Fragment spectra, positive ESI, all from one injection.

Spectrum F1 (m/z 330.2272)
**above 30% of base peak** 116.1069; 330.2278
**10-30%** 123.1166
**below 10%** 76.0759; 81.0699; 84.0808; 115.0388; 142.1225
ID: Ion C17H32NO5+, likely [M+H]+ of C17H31NO5; structure open. Likely class: Fatty Acyls. Estimated probability 0.97. RT 0.9 min.
Ranked candidates for C17H31NO5 [M+H]+: COCCN1C(C)(C)CC(OC(=O)CCCC(=O)O)CC1(C)C (in silico) 9%; COCCN1C(C)(C)CC(OC(=O)CCC(=O)OC)CC1(C)C (in silico) 6%; something else 85%
Peaks: 76.0759 = C3H10NO+; 81.0699 = C6H9+; 84.0808 = C5H10N+; 115.0388 = C5H7O3+; 116.1069 = C6H14NO+; 123.1166 = C9H15+; 330.2278 = precursor

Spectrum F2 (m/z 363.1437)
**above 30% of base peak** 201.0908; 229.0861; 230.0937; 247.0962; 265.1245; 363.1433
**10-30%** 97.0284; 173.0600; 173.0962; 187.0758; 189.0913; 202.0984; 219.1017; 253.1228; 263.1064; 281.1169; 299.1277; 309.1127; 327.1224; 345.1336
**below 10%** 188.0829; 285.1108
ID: [M+H]+ of C19H22O7; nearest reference CC1=CC(=O)OC1C1(C)CC2OC(=O)CC3C(C)C(=O)C(=O)C1C23CO, or a close isomer. RT 0.9 min.
Peaks: 173.0600 = C11H9O2+ loss of C8H14O5; 173.0962 = C12H13O+ loss of C7H10O6; 187.0758 = C12H11O2+ loss of C7H12O5; 189.0913 = C12H13O2+ loss of C7H10O5; 201.0908 = C13H13O2+ loss of C6H10O5; 202.0984 = C13H14O2+•; 219.1017 = C13H15O3+ loss of C6H8O4; 229.0861 = C14H13O3+ loss of C5H10O4; 230.0937 = C14H14O3+•; 247.0962 = C14H15O4+ loss of C5H8O3; 253.1228 = C17H17O2+ loss of C2H6O5; 263.1064 = C18H15O2+ loss of CH8O5; 281.1169 = C18H17O3+ loss of CH6O4; 363.1433 = precursor

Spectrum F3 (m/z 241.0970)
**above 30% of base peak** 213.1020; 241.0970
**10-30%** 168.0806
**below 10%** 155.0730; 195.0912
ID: Ion C14H13N2O2+, likely [M+H]+ of C14H12N2O2; structure open. Estimated probability 0.95. RT 1.0 min.
Ranked candidates for C14H12N2O2 [M+H]+: 1-Ethyl-beta-carboline-3-carboxylic acid, CCc1nc(C(=O)O)cc2c1[nH]c1ccccc12 38%; 1,4-dimethyl-5H-pyrido[4,3-b]indole-3-carboxylic acid, Cc1c(C(=O)O)nc(C)c2c1[nH]c1ccccc12 4%; something else 58%
Peaks: 168.0806 = C12H10N+ loss of C2H3NO2; 195.0912 = C13H11N2+ loss of CH2O2; 213.1020 = C13H13N2O+ loss of CO; 241.0970 = precursor

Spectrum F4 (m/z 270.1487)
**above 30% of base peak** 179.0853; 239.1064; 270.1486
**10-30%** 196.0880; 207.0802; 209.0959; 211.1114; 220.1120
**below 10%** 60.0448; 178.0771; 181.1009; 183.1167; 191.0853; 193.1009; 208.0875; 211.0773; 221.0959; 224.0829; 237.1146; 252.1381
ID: Ion C17H20NO2+, likely [M+H]+ of C17H19NO2; structure open. Estimated probability 0.78. RT 1.0 min.
Peaks: 179.0853 = C14H11+ loss of C3H9NO2; 181.1009 = C14H13+ loss of C3H7NO2; 183.1167 = C14H15+ loss of C3H5NO2; 196.0880 = C14H12O+•; 207.0802 = C15H11O+ loss of C2H9NO; 209.0959 = C15H13O+ loss of C2H7NO; 211.1114 = C15H15O+ loss of C2H5NO; 220.1120 = C16H14N+ loss of CH6O2; 224.0829 = C15H12O2+•; 239.1064 = C16H15O2+ loss of CH5N; 252.1381 = C17H18NO+ loss of H2O; 270.1486 = precursor

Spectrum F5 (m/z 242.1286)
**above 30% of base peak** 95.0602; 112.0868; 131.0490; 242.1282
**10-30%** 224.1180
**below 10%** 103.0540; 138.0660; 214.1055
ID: Ion C14H16N3O+, likely [M+H]+ of C14H15N3O; structure open. Likely class: Cinnamic acids and derivatives. Estimated probability 0.95. RT 1.0 min.
Ranked candidates for C14H15N3O [M+H]+: N-[2-(1H-imidazol-5-yl)ethyl]-3-phenylprop-2-enamide, O=C(C=Cc1ccccc1)NCCc1cnc[nH]1 36%; something else 64%
Peaks: 95.0602 = C5H7N2+ loss of C9H9NO; 103.0540 = C8H7+ loss of C6H9N3O; 112.0868 = C5H10N3+ loss of C9H6O; 131.0490 = C9H7O+ loss of C5H9N3; 138.0660 = C6H8N3O+ loss of C8H8; 224.1180 = C14H14N3+ loss of H2O; 242.1282 = precursor

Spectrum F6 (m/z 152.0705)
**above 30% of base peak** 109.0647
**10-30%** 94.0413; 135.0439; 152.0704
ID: Ion formula C8H10NO2+; adduct and structure open. Likely class: Benzene and substituted derivatives. Estimated probability 1.00. RT 1.0 min.
Peaks: 94.0413 = C6H6O+•; 109.0647 = C7H9O+ loss of HNCO; 135.0439 = C8H7O2+ loss of NH3; 152.0704 = precursor

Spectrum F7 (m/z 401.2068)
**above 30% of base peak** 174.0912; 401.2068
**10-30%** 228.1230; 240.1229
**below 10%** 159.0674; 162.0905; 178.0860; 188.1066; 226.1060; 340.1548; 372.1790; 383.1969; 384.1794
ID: Putatively Reserpic acid (C22H28N2O5, [M+H]+): COc1ccc2c3c([nH]c2c1)C1CC2C(CC(O)C(OC)C2C(=O)O)CN1CC3. Class: Alkaloids and derivatives / Corynanthean-type alkaloids. RT 1.0 min.
Peaks: 162.0905 = C10H12NO+; 174.0912 = C11H12NO+; 178.0860 = C10H12NO2+; 188.1066 = C12H14NO+; 228.1230 = C11H18NO4+ loss of C11H11NO; 240.1229 = C12H18NO4+ loss of C10H11NO; 383.1969 = C22H27N2O4+ loss of H2O; 384.1794 = C22H26NO5+ loss of NH3; 401.2068 = precursor

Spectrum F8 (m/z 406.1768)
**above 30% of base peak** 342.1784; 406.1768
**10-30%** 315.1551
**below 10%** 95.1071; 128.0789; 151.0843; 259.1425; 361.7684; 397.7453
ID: Unassigned. RT 1.0 min.

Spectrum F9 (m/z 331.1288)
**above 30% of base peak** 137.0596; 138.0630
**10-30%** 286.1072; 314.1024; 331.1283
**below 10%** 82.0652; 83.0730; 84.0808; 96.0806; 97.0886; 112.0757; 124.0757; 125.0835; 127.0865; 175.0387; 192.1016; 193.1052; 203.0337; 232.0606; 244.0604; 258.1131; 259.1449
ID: Tentative composition C17H19N2O5+. Estimated probability 0.63. RT 1.1 min.
Peaks: 84.0808 = C5H10N+; 127.0865 = C6H11N2O+; 137.0596 = C8H9O2+ loss of C9H10N2O3; 175.0387 = C10H7O3+ loss of C7H12N2O2; 258.1131 = C15H16NO3+ loss of C2H3NO2; 286.1072 = C16H16NO4+ loss of CH3NO; 314.1024 = C17H16NO5+ loss of NH3; 331.1283 = precursor

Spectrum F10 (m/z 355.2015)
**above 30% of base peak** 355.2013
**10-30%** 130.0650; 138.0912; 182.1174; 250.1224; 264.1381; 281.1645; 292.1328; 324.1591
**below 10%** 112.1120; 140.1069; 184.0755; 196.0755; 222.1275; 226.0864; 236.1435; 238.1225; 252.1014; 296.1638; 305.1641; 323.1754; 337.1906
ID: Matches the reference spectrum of Tabernaemontanine. Formula C21H26N2O3, ion [M+H]+, structure CCC1CN(C)C2Cc3c([nH]c4ccccc34)C(=O)CC1C2C(=O)OC. Compound class: Vobasan alkaloids. RT 1.1 min.
Peaks: 112.1120 = C7H14N+; 130.0650 = C9H8N+ indolylmethyl (quinolinium); 138.0912 = C8H12NO+; 140.1069 = C8H14NO+; 182.1174 = C10H16NO2+ loss of C11H11NO; 184.0755 = C12H10NO+ loss of C9H17NO2; 196.0755 = C13H10NO+ loss of C8H17NO2; 222.1275 = C16H16N+ loss of C5H11NO3; 226.0864 = C14H12NO2+ loss of C7H15NO; 236.1435 = C17H18N+ loss of C4H9NO3; 238.1225 = C16H16NO+ loss of C5H11NO2; 250.1224 = C17H16NO+ loss of C4H11NO2; 252.1014 = C16H14NO2+ loss of C5H13NO; 264.1381 = C18H18NO+ loss of C3H9NO2; 281.1645 = C18H21N2O+ loss of C3H6O2; 292.1328 = C19H18NO2+ loss of C2H9NO; 296.1638 = C19H22NO2+ loss of C2H5NO; 305.1641 = C20H21N2O+ loss of CH6O2; 323.1754 = C20H23N2O2+ loss of CH4O; 324.1591 = C20H22NO3+ loss of CH5N; 337.1906 = C21H25N2O2+ loss of H2O; 355.2013 = precursor

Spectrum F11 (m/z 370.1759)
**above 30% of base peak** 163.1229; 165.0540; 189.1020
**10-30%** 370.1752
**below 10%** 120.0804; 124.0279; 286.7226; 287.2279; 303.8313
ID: Ion C20H24N3O4+, likely [M+H]+ of C20H23N3O4; structure open. Estimated probability 0.95. RT 1.1 min.
Peaks: 120.0804 = C8H10N+; 163.1229 = C10H15N2+; 165.0540 = C9H9O3+; 189.1020 = C11H13N2O+ loss of C9H11NO3; 370.1752 = precursor

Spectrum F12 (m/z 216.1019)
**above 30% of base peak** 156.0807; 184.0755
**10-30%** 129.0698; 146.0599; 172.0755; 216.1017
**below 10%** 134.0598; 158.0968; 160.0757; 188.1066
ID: Level 4: C13H14NO2+. RT 1.2 min.
Peaks: 129.0698 = C10H9+ loss of C3H5NO2; 134.0598 = C8H8NO+ loss of C5H6O; 146.0599 = C9H8NO+ loss of C4H6O; 156.0807 = C11H10N+ loss of C2H4O2; 172.0755 = C11H10NO+ loss of C2H4O; 184.0755 = C12H10NO+ loss of CH4O; 216.1017 = precursor

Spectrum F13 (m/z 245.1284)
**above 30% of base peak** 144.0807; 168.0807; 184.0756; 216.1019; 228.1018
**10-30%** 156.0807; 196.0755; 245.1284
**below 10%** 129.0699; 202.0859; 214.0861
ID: Level 3: related to the [M+H]+ ion of C3:0 Tryptamine, CCC(=O)NCCc1c[nH]c2ccccc12, with +CO (+27.9949 Da). So [M+H]+ of C14H16N2O2. The scaffold is a hypothesis. RT 1.2 min.
Peaks: 129.0699 = C10H9+ loss of C4H8N2O2; 144.0807 = C10H10N+ loss of C4H7NO2; 156.0807 = C11H10N+ loss of C3H7NO2; 168.0807 = C12H10N+ loss of C2H7NO2; 184.0756 = C12H10NO+ loss of C2H7NO; 196.0755 = C13H10NO+ loss of CH7NO; 216.1019 = C13H14NO2+ loss of CH3N; 228.1018 = C14H14NO2+ loss of NH3; 245.1284 = precursor

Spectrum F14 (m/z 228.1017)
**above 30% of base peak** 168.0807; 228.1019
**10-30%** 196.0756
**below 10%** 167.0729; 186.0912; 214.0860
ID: Ion formula C14H14NO2+; adduct and structure open. Estimated probability 0.98. RT 1.2 min.
Peaks: 168.0807 = C12H10N+ loss of C2H4O2; 186.0912 = C12H12NO+ loss of C2H2O; 196.0756 = C13H10NO+ loss of CH4O; 214.0860 = C13H12NO2+ loss of CH2; 228.1019 = precursor

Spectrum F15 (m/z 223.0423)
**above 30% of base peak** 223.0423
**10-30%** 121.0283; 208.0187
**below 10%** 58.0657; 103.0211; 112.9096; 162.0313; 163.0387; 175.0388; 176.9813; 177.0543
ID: Level 4: C11H11O3S+. RT 1.2 min.
Peaks: 103.0211 = C4H7OS+ loss of C7H4O2; 121.0283 = C7H5O2+ loss of C4H6OS; 163.0387 = C9H7O3+ loss of C2H4S; 175.0388 = C10H7O3+ loss of CH4S; 208.0187 = C10H8O3S+•; 223.0423 = precursor

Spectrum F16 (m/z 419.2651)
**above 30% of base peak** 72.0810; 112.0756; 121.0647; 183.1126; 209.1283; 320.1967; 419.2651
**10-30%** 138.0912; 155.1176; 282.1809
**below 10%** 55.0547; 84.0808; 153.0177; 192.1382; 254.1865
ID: C22H34N4O4, [M+H]+: c1ccc(OC)c(CNC(=O)C(C)NC(=O)C2CCN(C(=O)C(N)C(C)C)CC2)c1 or an isomer (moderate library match). RT 1.2 min.
Peaks: 112.0756 = C6H10NO+; 121.0647 = C8H9O+; 138.0912 = C8H12NO+; 155.1176 = C8H15N2O+; 183.1126 = C9H15N2O2+; 192.1382 = C12H18NO+; 209.1283 = C11H17N2O2+; 254.1865 = C13H24N3O2+ loss of C9H11NO2; 282.1809 = C14H24N3O3+ loss of C8H11NO; 320.1967 = C17H26N3O3+ loss of C5H9NO; 419.2651 = precursor

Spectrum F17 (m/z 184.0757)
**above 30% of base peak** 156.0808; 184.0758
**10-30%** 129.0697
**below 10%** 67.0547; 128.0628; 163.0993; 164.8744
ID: Ion formula C12H10NO+; adduct and structure open. Estimated probability 1.00. RT 1.3 min.
Peaks: 129.0697 = C10H9+ loss of C2HNO; 156.0808 = C11H10N+ loss of CO; 184.0758 = precursor

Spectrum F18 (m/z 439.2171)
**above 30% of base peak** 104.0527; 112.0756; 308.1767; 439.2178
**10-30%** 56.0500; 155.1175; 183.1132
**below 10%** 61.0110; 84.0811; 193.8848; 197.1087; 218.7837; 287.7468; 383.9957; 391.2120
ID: Level 3: C21H31FN4O3S | [M+H]+ | CSCCC(N)C(=O)N1CCC(C(=O)NC(C)C(=O)NCc2ccc(F)cc2)CC1 or isomer. RT 1.4 min.
Peaks: 104.0527 = C4H10NS+; 112.0756 = C6H10NO+; 155.1175 = C8H15N2O+; 197.1087 = C10H14FN2O+; 308.1767 = C16H23FN3O2+ loss of C5H9NOS; 439.2178 = precursor

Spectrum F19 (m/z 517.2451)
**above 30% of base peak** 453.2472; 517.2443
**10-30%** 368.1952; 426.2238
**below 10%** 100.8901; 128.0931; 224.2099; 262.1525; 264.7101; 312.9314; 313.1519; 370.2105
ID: No confident match or formula. RT 1.4 min.

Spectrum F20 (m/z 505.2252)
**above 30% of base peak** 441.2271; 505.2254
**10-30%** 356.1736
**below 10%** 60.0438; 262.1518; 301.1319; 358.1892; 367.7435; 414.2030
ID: Unknown. RT 1.4 min.

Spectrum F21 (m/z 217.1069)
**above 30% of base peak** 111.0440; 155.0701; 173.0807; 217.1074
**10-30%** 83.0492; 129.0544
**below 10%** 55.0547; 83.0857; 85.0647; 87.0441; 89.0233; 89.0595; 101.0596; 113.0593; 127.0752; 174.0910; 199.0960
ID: Ion formula C10H17O5+; adduct and structure open. Estimated probability 0.99. RT 1.4 min.
Peaks: 55.0547 = C4H7+ loss of C6H10O5; 83.0492 = C5H7O+ loss of C5H10O4; 85.0647 = C5H9O+ loss of C5H8O4; 87.0441 = C4H7O2+ loss of C6H10O3; 101.0596 = C5H9O2+ loss of C5H8O3; 111.0440 = C6H7O2+ loss of C4H10O3; 127.0752 = C7H11O2+ loss of C3H6O3; 129.0544 = C6H9O3+ loss of C4H8O2; 155.0701 = C8H11O3+ loss of C2H6O2; 173.0807 = C8H13O4+ loss of C2H4O; 199.0960 = C10H15O4+ loss of H2O; 217.1074 = precursor

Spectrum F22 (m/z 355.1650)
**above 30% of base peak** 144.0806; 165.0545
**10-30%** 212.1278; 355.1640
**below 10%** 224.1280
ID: Ion C20H23N2O4+, likely [M+H]+ of C20H22N2O4; structure open. Estimated probability 0.87. RT 1.5 min.
Peaks: 144.0806 = C10H10N+; 165.0545 = C9H9O3+ loss of C11H14N2O; 212.1278 = C11H18NO3+ loss of C9H5NO; 355.1640 = precursor

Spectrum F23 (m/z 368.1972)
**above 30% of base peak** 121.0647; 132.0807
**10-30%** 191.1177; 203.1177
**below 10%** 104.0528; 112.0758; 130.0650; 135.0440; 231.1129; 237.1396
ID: Ion formula C21H26N3O3+; adduct and structure open. Estimated probability 1.00. RT 1.6 min.
Peaks: 121.0647 = C8H9O+; 132.0807 = C9H10N+; 191.1177 = C11H15N2O+ loss of C10H11NO2; 203.1177 = C12H15N2O+ loss of C9H11NO2; 231.1129 = C13H15N2O2+ loss of C8H11NO

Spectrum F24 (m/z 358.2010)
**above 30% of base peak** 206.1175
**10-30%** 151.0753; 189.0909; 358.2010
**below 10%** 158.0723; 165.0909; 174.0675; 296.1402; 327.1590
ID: [M+H]+, C21H27NO4, COc1ccc(CC2c3cc(OC)c(OC)cc3CCN2C)cc1OC, Laudanosine [level 2]. (Isoquinolines and derivatives). RT 1.6 min.
Peaks: 151.0753 = C9H11O2+ (piece *Cc1ccc(OC)c(OC)c1); 165.0909 = C10H13O2+ loss of C11H15NO2; 189.0909 = C12H13O2+ loss of C9H15NO2; 206.1175 = C12H16NO2+ (piece *C1c2cc(OC)c(OC)cc2CCN1C); 327.1590 = C20H23O4+ loss of CH5N; 358.2010 = precursor

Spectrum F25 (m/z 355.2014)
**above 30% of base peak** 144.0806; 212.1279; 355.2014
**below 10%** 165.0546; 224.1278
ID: Level 2: Yohimbine | C21H26N2O3 | [M+H]+ | C1CC(O)C(C(=O)OC)C2CC3c4[nH]c5ccccc5c4CCN3CC12. RT 1.7 min.
Peaks: 144.0806 = C10H10N+; 212.1279 = C11H18NO3+ loss of C10H9N; 224.1278 = C12H18NO3+ loss of C9H9N; 355.2014 = precursor

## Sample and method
Mass spectrometer: Q Exactive
Preparation in this study: Natural product library mixture, with and without UV exposure, analysed by LC-MS on a Q Exactive.
Material: natural products mixture
Treatment: no UV (control)
Study: NIH Natural products mixture exposed to UV light
